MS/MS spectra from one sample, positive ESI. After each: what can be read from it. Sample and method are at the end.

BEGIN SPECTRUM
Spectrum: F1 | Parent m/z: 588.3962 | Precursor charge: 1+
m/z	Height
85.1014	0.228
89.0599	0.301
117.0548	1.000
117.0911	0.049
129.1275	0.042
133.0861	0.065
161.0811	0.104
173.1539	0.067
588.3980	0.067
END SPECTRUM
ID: Fragment formulas: 117.0548 C5H9O3+, 89.0599 C4H9O2+. Ion C27H58NO12+, likely [M+NH4]+ of C27H54O12; structure open. (p = 0.97). RT 9.3 min.
Structure candidates for C27H54O12 [M+NH4]+, most likely first: 0.20 CCCCCCOCCOCCOCCOCCOCCOCCOCCOCCOCCOCC(=O)OC; 0.08 CCCCCCOCCOCCOCCOCCOCCOCCOCCOCCOCCOCCC(=O)O; 0.72 other

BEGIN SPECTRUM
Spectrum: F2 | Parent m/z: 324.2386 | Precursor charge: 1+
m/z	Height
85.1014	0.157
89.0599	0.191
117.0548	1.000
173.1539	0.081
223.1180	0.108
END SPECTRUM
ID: Fragment formulas: 117.0548 C5H9O3+, 89.0599 C4H9O2+, 85.1014 C6H13+. Ion C15H34NO6+, likely [M+NH4]+ of C15H30O6; structure open. (p = 0.99). RT 9.4 min.
Structure candidates for C15H30O6 [M+NH4]+, most likely first: 0.22 methyl 2-[2-[2-(2-hexoxyethoxy)ethoxy]ethoxy]acetate, CCCCCCOCCOCCOCCOCC(=O)OC (in silico); 0.78 other

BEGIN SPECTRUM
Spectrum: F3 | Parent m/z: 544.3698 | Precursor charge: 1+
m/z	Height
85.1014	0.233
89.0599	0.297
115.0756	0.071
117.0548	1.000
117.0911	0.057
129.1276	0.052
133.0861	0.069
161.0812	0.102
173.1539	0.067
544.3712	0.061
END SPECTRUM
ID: Assigned ions: 173.1539 C10H21O2+, 161.0812 C7H13O4+, 117.0548 C5H9O3+, 115.0756 C6H11O2+, 89.0599 C4H9O2+, 85.1014 C6H13+. Ion C25H54NO11+, likely [M+NH4]+ of C25H50O11; structure open. Likely class: Carboxylic acids and derivatives. (p = 0.99). RT 9.3 min.
Structure candidates for C25H50O11 [M+NH4]+, most likely first: 0.49 CCCCCCOCCOCCOCCOCCOCCOCCOCCOCCOCC(=O)OC; 0.14 CCCCCCOCCOCCOCCOCCOCCOCCOCCOCCOCCC(=O)O; 0.37 other

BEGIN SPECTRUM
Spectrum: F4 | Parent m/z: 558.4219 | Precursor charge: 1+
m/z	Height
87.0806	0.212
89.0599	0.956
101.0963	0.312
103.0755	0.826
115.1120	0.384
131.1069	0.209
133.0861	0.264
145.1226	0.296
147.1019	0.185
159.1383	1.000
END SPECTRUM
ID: Fragments: 159.1383 C9H19O2+, 145.1226 C8H17O2+, 115.1120 C7H15O+, 103.0755 C5H11O2+, 101.0963 C6H13O+, 89.0599 C4H9O2+. Ion C27H60NO10+, likely [M+NH4]+ of C27H56O10; structure open. Likely class: Organooxygen compounds. (p = 0.93). RT 9.4 min.
Structure candidates for C27H56O10 [M+NH4]+, most likely first: 0.11 CCCCCOCCOCCOCCOCCOCCOCCOCCOCCOCCOCCCC; 0.89 other

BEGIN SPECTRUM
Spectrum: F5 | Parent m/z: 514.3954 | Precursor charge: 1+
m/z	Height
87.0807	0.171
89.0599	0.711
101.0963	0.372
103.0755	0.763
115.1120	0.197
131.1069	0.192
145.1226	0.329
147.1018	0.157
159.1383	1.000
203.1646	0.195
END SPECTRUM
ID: Fragment formulas: 159.1383 C9H19O2+, 103.0755 C5H11O2+, 101.0963 C6H13O+, 89.0599 C4H9O2+. Ion C25H56NO9+, likely [M+NH4]+ of C25H52O9; structure open. Likely class: Organooxygen compounds. (p = 0.95). RT 9.4 min.

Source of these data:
Source given for the study: environmental samples
Acquired on: Q Exactive
Material: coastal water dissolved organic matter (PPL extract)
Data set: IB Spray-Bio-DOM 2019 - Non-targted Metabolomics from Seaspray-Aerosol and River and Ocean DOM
